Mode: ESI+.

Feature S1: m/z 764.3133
  131.050 4 = C9H7O+
  137.060 10 = C8H9O2+
  153.055 100 = C8H9O3+
  163.075 12 = C10H11O2+
  167.070 16 = C9H11O3+
  179.070 6 = C10H11O3+
  187.076 8 = C12H11O2+
  216.078 5
  229.086 5 = C14H13O3+
  247.096 10 = C14H15O4+
  297.114 5
  307.097 15 = C19H15O4+
  325.107 71 = C19H17O5+
  339.122 39 = C20H19O5+
  340.131 7
  341.138 6 = C20H21O5+
  357.133 71 = C20H21O6+
  369.133 11 = C21H21O6+
Assignment: Likely formula C37H46O16 ([M+NH4]+, ion C37H50NO16+). Likely class: 2-arylbenzofuran flavonoids. Observed at 4.8 min.
Candidates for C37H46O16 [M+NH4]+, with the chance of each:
  COc1cc(C(O)C(CO)Oc2c(OC)cc(C3Oc4c(OC)cc(C=CCO)cc4C3COC3OC(CO)C(O)C(O)C3O)cc2OC)ccc1O (0.12)
  COc1cc(C(O)C(CO)Oc2c(OC)cc(C3Oc4c(OC)cc(C=CCO)cc4C3CO)cc2OC)ccc1OC1OC(CO)C(O)C(O)C1O (in silico) (0.03)
  other (0.85)

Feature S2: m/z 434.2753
  70.961 6
  85.029 8 = C4H5O2+
  95.086 11 = C7H11+
  133.101 87 = C10H13+
  139.112 57 = C9H15O+
  145.050 8 = C6H9O4+
  151.113 18 = C10H15O+
  162.940 7
  163.148 13 = C12H19+
  173.132 48 = C13H17+
  191.143 100 = C13H19O+
  202.197 7
  209.154 71 = C13H21O2+
  227.165 21 = C13H23O3+
  269.292 7
  434.277 15 = C21H40NO8+ precursor
Assignment: Likely formula C21H36O8 ([M+NH4]+, ion C21H40NO8+). Observed at 4.2 min.

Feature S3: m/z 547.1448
  175.039 17 = C10H7O3+
  207.065 100 = C11H11O4+
  351.107 6 = C17H19O8+ (C9H8O5 lost)
Assignment: Likely formula C26H26O13 ([M+H]+, ion C26H27O13+). Observed at 5.0 min.
Candidates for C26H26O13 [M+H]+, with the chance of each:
  COc1cc(C=CC(=O)OCC2OC(Oc3cc4oc(=O)ccc4cc3O)C(O)C(O)C2O)cc(OC)c1O (in silico) (0.06)
  COc1cc(C=CC(=O)OCC2OC(Oc3cc4ccc(=O)oc4cc3O)C(O)C(O)C2O)cc(OC)c1O (in silico) (0.06)
  other (0.88)

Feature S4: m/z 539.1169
  163.039 11 = C9H7O3+
  179.032 3 = C7H8NaO4+
  185.021 15 = C9H6NaO3+
  197.042 3 = C7H10NaO5+
  215.052 7 = C7H12NaO6+
  255.169 2
  295.859 2
  339.176 2
  341.062 3 = C16H14NaO7+ (C9H10O5 lost)
  359.074 17 = C16H16NaO8+ (C9H8O4 lost)
  359.220 7
  361.235 26
  377.084 65 = C16H18NaO9+ (C9H6O3 lost)
  377.133 4
  377.230 2
  521.103 4 = C25H22NaO11+ (H2O lost)
  525.811 3
  539.116 100 = C25H24NaO12+ precursor
Assignment: [M+Na]+ of C25H24O12: Isochlorogenic acid A, O=C(C=Cc1ccc(O)c(O)c1)OC1CC(O)(C(=O)O)CC(OC(=O)C=Cc2ccc(O)c(O)c2)C1O, or an isomer much like it. Likely class: Organooxygen compounds. Observed at 4.7 min.
Candidates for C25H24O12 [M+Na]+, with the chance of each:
  Isochlorogenic acid A, O=C(C=Cc1ccc(O)c(O)c1)OC1CC(O)(C(=O)O)CC(OC(=O)C=Cc2ccc(O)c(O)c2)C1O (0.36)
  3,4-di-O-caffeoylquinic acid, O=C(C=Cc1ccc(O)c(O)c1)OC1CC(O)(C(=O)O)CC(O)C1OC(=O)C=Cc1ccc(O)c(O)c1 (0.10)
  Cynarin, O=C(C=Cc1ccc(O)c(O)c1)OC1CC(OC(=O)C=Cc2ccc(O)c(O)c2)(C(=O)O)CC(O)C1O (0.08)
  1,4-Dicaffeoylquinic acid, O=C(C=Cc1ccc(O)c(O)c1)OC1C(O)CC(OC(=O)C=Cc2ccc(O)c(O)c2)(C(=O)O)CC1O (0.04)
  other (0.42)

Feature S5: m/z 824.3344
  93.034 4 = C6H5O+
  149.060 10 = C9H9O2+
  153.091 5 = C9H13O2+
  167.070 12 = C9H11O3+
  177.055 19 = C10H9O3+
  181.049 29 = C9H9O4+
  181.086 17 = C10H13O3+
  191.070 45 = C11H11O3+
  195.066 4 = C10H11O4+
  209.081 100 = C11H13O4+
  233.081 5 = C13H13O4+
  235.096 4 = C13H15O4+
  263.091 18 = C14H15O5+
  325.105 4
  357.134 5 = C20H21O6+
  385.130 10 = C21H21O7+
  417.154 15 = C22H25O8+
  745.851 5
Assignment: Likely formula C39H50O18 ([M+NH4]+, ion C39H54NO18+). Likely class: Lignan glycosides. Observed at 5.0 min.
Candidates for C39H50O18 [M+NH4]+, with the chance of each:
  COc1cc(C2OCC3C(c4cc(OC)c(OC(CO)C(O)c5cc(OC)c(OC6OC(CO)C(O)C(O)C6O)c(OC)c5)c(OC)c4)OCC23)cc(OC)c1O (0.09)
  COc1cc(C(O)C(CO)Oc2c(OC)cc(C3OCC4C(c5cc(OC)c(OC6OC(CO)C(O)C(O)C6O)c(OC)c5)OCC34)cc2OC)cc(OC)c1O (0.07)
  other (0.84)

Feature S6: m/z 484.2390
  85.029 7 = C4H5O2+
  107.086 3
  125.096 100 = C8H13O+
  127.112 4 = C8H15O+
  143.107 17 = C8H15O2+
  145.049 11 = C6H9O4+
  163.060 4
  287.148 6 = C14H23O6+ (C6H15NO6 lost)
  305.159 11 = C14H25O7+ (C6H13NO5 lost)
Assignment: Likely formula C20H34O12 ([M+NH4]+, ion C20H38NO12+). Observed at 3.9 min.

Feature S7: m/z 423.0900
  175.037 9 = C8H8NaO3+
  185.042 3 = C6H10NaO5+
  227.052 7 = C8H12NaO6+ (C9H8O5 lost)
  271.042 12 = C9H12NaO8+ (C8H8O3 lost)
  337.089 10 = C14H18NaO8+ (C3H2O3 lost)
  379.100 66 = C16H20NaO9+ (CO2 lost)
  423.089 100 = C17H20NaO11+ precursor
Assignment: Likely formula C17H20O11 ([M+Na]+, ion C17H20NaO11+). Likely class: Organooxygen compounds. Observed at 4.7 min.
Candidates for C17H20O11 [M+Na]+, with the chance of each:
  COC(=O)c1ccccc1OC1OC(COC(=O)CC(=O)O)C(O)C(O)C1O (in silico) (0.21)
  other (0.79)

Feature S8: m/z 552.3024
  85.029 38 = C4H5O2+
  95.086 5 = C7H11+
  97.029 8 = C5H5O2+
  99.081 4
  119.086 25 = C9H11+
  127.039 18 = C6H7O3+
  133.101 27 = C10H13+
  135.116 4 = C10H15+
  145.050 44 = C6H9O4+
  163.039 5 = C9H7O3+
  163.060 18 = C6H11O5+
  175.148 100 = C13H19+
  193.159 28 = C13H21O+
  211.169 50 = C13H23O2+
  325.111 4
Assignment: Likely formula C25H42O12 ([M+NH4]+, ion C25H46NO12+). Observed at 4.5 min.
Candidates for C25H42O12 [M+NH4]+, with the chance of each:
  3-hydroxy-beta-ionol 3-[glucosyl-(1->6)-glucoside], CC1=C(C=CC(C)O)C(C)(C)CC(OC2OC(COC3OC(CO)C(O)C(O)C3O)C(O)C(O)C2O)C1 (0.11)
  other (0.89)

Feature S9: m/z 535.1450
  85.029 5 = C4H5O2+
  109.029 4
  127.039 6 = C6H7O3+
  163.039 100 = C9H7O3+
  181.050 64 = C9H9O4+
  287.055 51 = C15H11O6+
  337.092 6 = C16H17O8+ (C9H10O5 lost)
Assignment: Likely formula C25H26O13 ([M+H]+, ion C25H27O13+). Likely class: Organooxygen compounds. Observed at 5.0 min.

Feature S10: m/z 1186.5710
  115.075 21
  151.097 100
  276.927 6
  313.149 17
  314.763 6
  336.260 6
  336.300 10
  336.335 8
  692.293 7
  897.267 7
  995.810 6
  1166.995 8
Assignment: Unknown. Observed at 3.9 min.

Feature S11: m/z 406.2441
  85.029 7 = C4H5O2+
  95.086 9 = C7H11+
  97.065 3
  109.101 5 = C8H13+
  121.101 4 = C9H13+
  127.039 4
  133.101 82 = C10H13+
  145.050 7 = C6H9O4+
  147.117 4 = C11H15+
  149.132 4
  151.112 14 = C10H15O+
  163.148 11 = C12H19+
  173.132 43 = C13H17+
  191.143 100 = C13H19O+
  209.153 42 = C13H21O2+ (C6H15NO6 lost)
  284.209 8
  364.248 3
  365.251 37
Assignment: Likely formula C19H32O8 ([M+NH4]+, ion C19H36NO8+). Likely class: Prenol lipids. Observed at 4.2 min.
Candidates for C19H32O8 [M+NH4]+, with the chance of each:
  CC(=O)CCC1=C(C)C(OC2OC(CO)C(O)C(O)C2O)C(O)CC1(C)C (0.06)
  Icariside B8, CC(=O)CCC1=C(C)C(O)C(OC2OC(CO)C(O)C(O)C2O)CC1(C)C (0.06)
  CC(=O)CCC1C(C)=CC(OC2OC(CO)C(O)C(O)C2O)C(O)C1(C)C (0.03)
  other (0.85)

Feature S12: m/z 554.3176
  80.995 5
  121.101 9 = C9H13+
  145.050 7 = C6H9O4+
  154.951 5
  156.101 6 = C8H14NO2+
  177.164 100 = C13H21+
  195.174 22 = C13H23O+
  196.104 5
  213.185 29 = C13H25O2+
  317.857 6
  336.048 6
  336.288 12
  418.824 6
  518.210 5
  527.120 5
Assignment: Likely formula C25H44O12 ([M+NH4]+, ion C25H48NO12+). Observed at 3.9 min.

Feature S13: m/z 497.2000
  93.070 2 = C7H9+
  107.086 2 = C8H11+
  119.937 2
  160.830 1
  173.133 1 = C13H17+
  231.135 3 = C13H20NaO2+
  245.063 2 = C8H14NaO7+
  249.147 2 = C13H22NaO3+
  289.053 30 = C9H14NaO9+
  336.328 2
  356.991 2
  453.208 13 = C21H34NaO9+ (CO2 lost)
  468.665 2
  479.188 6 = C22H32NaO10+ (H2O lost)
  479.320 8
  497.198 100 = C22H34NaO11+ precursor
Assignment: Likely formula C22H34O11 ([M+Na]+, ion C22H34NaO11+). Observed at 5.0 min.

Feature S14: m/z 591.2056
  83.011 1
  185.042 3 = C6H10NaO5+
  201.037 11 = C6H10NaO6+
  202.061 1
  203.052 26 = C6H12NaO6+
  232.070 16 = C11H13NaO4+•
  233.078 7
  306.862 1
  381.131 8 = C20H22NaO6+
  411.141 2 = C21H24NaO7+ (C6H12O6 lost)
  427.194 1
  591.205 100 = C27H36NaO13+ precursor
Assignment: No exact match. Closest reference: a known compound, COc1ccc(C(OC2OC(CO)C(O)C(O)C2O)C(CO)Oc2ccc(C=CCO)cc2OC)cc1O ([M+Na]+ 561.1942), shifted by +30.0106 (+CH2O). That gives C27H36O13 ([M+Na]+). The formula is firmer than the structure. Observed at 4.3 min.

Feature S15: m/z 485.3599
  102.092 28 = C5H12NO+
  160.075 6 = C10H10NO+
  177.102 3 = C10H13N2O+
  184.170 42 = C11H22NO+
  213.962 2
  294.334 3
  302.196 7 = C15H28NO5+ (C11H21NO lost)
  305.148 2
  336.304 4
  336.344 4
  336.409 2
  385.271 6 = C20H37N2O5+ (C6H12O lost)
  485.358 100 = C26H49N2O6+ precursor
Assignment: Likely formula C26H48N2O6 ([M+H]+, ion C26H49N2O6+). Observed at 1.9 min.
Candidates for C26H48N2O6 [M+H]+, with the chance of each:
  CC1(C)CC(OC(=O)CCC(=O)OC2CC(C)(C)N(CCO)C(C)(C)C2)CC(C)(C)N1CCO (0.49)
  CCON1C(C)(C)CC(OC(=O)CCC(=O)OC2CC(C)(C)N(OCC)C(C)(C)C2)CC1(C)C (0.05)
  other (0.46)

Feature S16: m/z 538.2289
  85.029 4 = C4H5O2+
  137.060 100 = C8H9O2+
  149.060 6 = C9H9O2+
  161.060 24 = C10H9O2+
  175.075 39 = C11H11O2+
  187.075 7 = C12H11O2+
  193.086 7 = C11H13O3+
  205.086 6 = C12H13O3+
  251.106 7 = C17H15O2+
  279.102 14 = C18H15O3+
  291.101 8 = C19H15O3+
  311.128 53 = C19H19O4+
  323.127 18
  329.138 9 = C19H21O5+
  341.139 14 = C20H21O5+ (C6H15NO6 lost)
Assignment: Tentative: Dehydrodiconiferyl alcohol 4-O-beta-D-glucopyranoside (C26H32O11, [M+NH4]+), C1(O)C(CO)OC(Oc2ccc(C3Oc4c(OC)cc(C=CCO)cc4C3CO)cc2OC)C(O)C1O, or a close isomer. (2-arylbenzofuran flavonoids). Observed at 4.4 min.

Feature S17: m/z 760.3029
  167.070 17 = C9H11O3+
  173.060 15 = C11H9O2+
  190.063 4
  203.071 3 = C12H11O3+
  205.086 100 = C12H13O3+
  217.086 19 = C13H13O3+
  235.096 27 = C13H15O4+
  247.096 8 = C14H15O4+
  265.107 35 = C14H17O5+
  330.110 5
  336.209 4
  336.247 3
  351.123 4 = C21H19O5+
  371.149 3 = C21H23O6+
  383.150 11 = C22H23O6+
  401.160 13 = C22H25O7+
Assignment: Eleutheroside E, C34H46O18, [M+NH4]+, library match (level 2). SMILES COc1cc(C2OCC3C(c4cc(OC)c(OC5OC(CO)C(O)C(O)C5O)c(OC)c4)OCC23)cc(OC)c1OC1OC(CO)C(O)C(O)C1O Isomers are not excluded. Class: Lignans, neolignans and related compounds > Lignan glycosides. Observed at 4.0 min.

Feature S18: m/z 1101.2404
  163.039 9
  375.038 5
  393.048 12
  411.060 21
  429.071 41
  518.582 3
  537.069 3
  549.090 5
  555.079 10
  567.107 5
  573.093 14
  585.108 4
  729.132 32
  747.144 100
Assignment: Unassigned. Observed at 3.3 min.

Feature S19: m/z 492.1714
  85.029 6 = C4H5O2+
  161.060 4
  163.039 27 = C9H7O3+
  181.049 4
  189.055 11 = C11H9O3+
  193.050 27 = C10H9O4+
  203.070 4 = C12H11O3+
  207.066 4 = C11H11O4+
  213.053 5
  217.050 5 = C12H9O4+
  231.065 17 = C13H11O4+
  235.060 42 = C12H11O5+
  259.060 29 = C14H11O5+
  277.070 27
  295.081 100 = C14H15O7+ (C6H15NO6 lost)
  336.354 8
  336.397 5
  432.901 4
Assignment: Likely formula C20H26O13 ([M+NH4]+, ion C20H30NO13+). Observed at 2.7 min.

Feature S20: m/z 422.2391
  85.029 16 = C4H5O2+
  107.086 16 = C8H11+
  109.102 23 = C8H13+
  121.101 43 = C9H13+
  123.081 66 = C8H11O+
  137.096 18 = C9H13O+
  147.117 18 = C11H15+
  149.096 21 = C10H13O+
  151.112 17 = C10H15O+
  161.132 65 = C12H17+
  163.112 21 = C11H15O+
  165.127 16 = C11H17O+
  179.143 69 = C12H19O+
  181.122 22 = C11H17O2+
  189.127 51 = C13H17O+
  207.138 100 = C13H19O2+
  225.148 49 = C13H21O3+ (C6H15NO6 lost)
  243.159 35 = C13H23O4+ (C6H13NO5 lost)
Assignment: Likely formula C19H32O9 ([M+NH4]+, ion C19H36NO9+). Observed at 3.6 min.

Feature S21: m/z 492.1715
  137.158 4
  163.040 16 = C9H7O3+
  189.055 7 = C11H9O3+
  193.051 15
  205.049 10 = C11H9O4+
  213.056 5
  215.070 6 = C13H11O3+
  217.051 7 = C12H9O4+
  231.066 14 = C13H11O4+
  235.060 57 = C12H11O5+
  243.773 4
  249.077 8
  255.925 4
  259.060 50 = C14H11O5+
  277.071 40
  295.081 100 = C14H15O7+ (C6H15NO6 lost)
  336.361 8
  336.396 7
Assignment: Likely formula C20H26O13 ([M+NH4]+, ion C20H30NO13+). Observed at 2.0 min.

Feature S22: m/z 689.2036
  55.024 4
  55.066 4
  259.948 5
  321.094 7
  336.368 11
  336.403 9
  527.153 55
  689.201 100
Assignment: No confident match or formula. Observed at 5.0 min.

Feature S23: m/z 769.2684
  155.042 3
  167.850 3
  185.042 3 = C6H10NaO5+
  203.052 22 = C6H12NaO6+
  207.065 3 = C11H11O4+
  381.117 3
  389.062 3
  392.122 3
  410.131 15 = C30H18O2+•
  411.142 8 = C21H24NaO7+
  559.193 14 = C30H32NaO9+
  589.204 8 = C31H34NaO10+ (C6H12O6 lost)
  769.266 100 = C37H46NaO16+ precursor
Assignment: Likely formula C37H46O16 ([M+Na]+, ion C37H46NaO16+). Observed at 4.8 min.

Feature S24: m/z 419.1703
  105.070 7 = C8H9+
  133.065 17 = C9H9O+
  161.060 100 = C10H9O2+
  177.055 5 = C10H9O3+
  191.070 15 = C11H11O3+
  193.086 40 = C11H13O3+
  387.145 5 = C21H23O7+ (CH4O lost)
Assignment: Ion formula C22H27O8+; adduct and structure open. Observed at 4.2 min.
Candidates, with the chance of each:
  COc1cc(C(O)C(CO)Oc2c(OC)cc(C=CCO)cc2OC)cc(OC)c1O as [M+H-H2O]+ (0.09)
  syringaresinol, COc1cc(C2OCC3C(c4cc(OC)c(O)c(OC)c4)OCC23)cc(OC)c1O as [M+H]+ (0.06)
  other (0.85)

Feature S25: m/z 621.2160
  205.047 9 = C9H10NaO4+
  232.070 12 = C11H13NaO4+•
  233.080 1 = C13H13O4+
  245.079 1 = C12H14NaO4+
  249.073 6 = C11H14NaO5+
  367.099 1 = C15H20NaO9+
  381.116 20 = C16H22NaO9+
  393.116 2 = C17H22NaO9+
  395.131 17 = C17H24NaO9+
  411.126 2 = C17H24NaO10+
  459.162 26 = C22H28NaO9+ (C6H10O5 lost)
  591.205 1 = C27H36NaO13+ (CH2O lost)
  621.213 100 = C28H38NaO14+ precursor
Assignment: Likely formula C28H38O14 ([M+Na]+, ion C28H38NaO14+). Likely class: Lignan glycosides. Observed at 4.2 min.
Candidates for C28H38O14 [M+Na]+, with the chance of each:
  COc1cc(C=CCO)cc(OC)c1OC(CO)C(O)c1cc(OC)c(OC2OC(CO)C(O)C(O)C2O)c(OC)c1 (0.44)
  COc1cc(C(O)C(COC2OC(CO)C(O)C(O)C2O)Oc2c(OC)cc(CC=CO)cc2OC)cc(OC)c1O (0.04)
  COc1cc(OC(CO)C(O)c2cc(OC)c(OC3OC(CO)C(O)C(O)C3O)c(OC)c2)c(OC)cc1C=CCO (0.04)
  other (0.48)

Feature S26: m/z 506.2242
  89.060 23 = C4H9O2+
  97.029 7 = C5H5O2+
  127.039 7 = C6H7O3+
  133.065 7 = C9H9O+
  145.049 5 = C6H9O4+
  161.060 100 = C10H9O2+
  193.086 91 = C11H13O3+
  293.037 4
  315.135 17
  402.903 3
Assignment: Likely formula C22H32O12 ([M+NH4]+, ion C22H36NO12+). Likely class: Organooxygen compounds. Observed at 3.9 min.

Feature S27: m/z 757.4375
  69.071 8 = C5H9+
  101.959 7
  115.076 9 = C6H11O2+
  121.101 8 = C9H13+
  147.117 15 = C11H15+
  167.107 9 = C10H15O2+
  184.148 7
  232.941 7 = C2HO13+
  253.195 55 = C19H25+
  271.205 100 = C19H27O+
  287.055 10 = C15H11O6+
  289.215 45 = C19H29O2+
  415.250 7 = C25H35O5+
  415.318 7
  451.269 80 = C25H39O7+
  534.231 9
  595.384 17 = C33H55O9+ (C6H10O5 lost)
  724.773 7
Assignment: Likely formula C39H64O14 ([M+H]+, ion C39H65O14+). Likely class: Steroids and steroid derivatives. Observed at 4.6 min.

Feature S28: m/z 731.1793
  163.039 4 = C9H7O3+
  185.020 10 = C9H6NaO3+
  215.052 17 = C7H12NaO6+
  336.405 4
  359.074 5 = C16H16NaO8+
  377.084 100 = C16H18NaO9+
Assignment: Ion formula C32H36NaO18+; adduct and structure open. Likely class: Organooxygen compounds. Observed at 3.2 min.

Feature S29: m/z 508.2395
  71.050 8 = C4H7O+
  85.029 5 = C4H5O2+
  99.044 100 = C5H7O2+
  107.086 4
  109.065 5 = C7H9O+
  123.081 7 = C8H11O+
  127.039 9 = C6H7O3+
  131.086 7 = C10H11+
  133.101 6 = C10H13+
  145.050 3
  147.116 4
  149.096 30 = C10H13O+
  151.075 37 = C9H11O2+
  165.127 3
  171.117 6 = C13H15+
  189.127 10 = C13H17O+
  191.143 6 = C13H19O+
  207.138 16 = C13H19O2+
Assignment: Likely formula C22H34O12 ([M+NH4]+, ion C22H38NO12+). Observed at 4.8 min.

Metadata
Organism: Pachypodium succulentum
Mass spectrometer: Orbitrap Fusion
Material: leaf
Setting: botanical garden, adult live plants
Project: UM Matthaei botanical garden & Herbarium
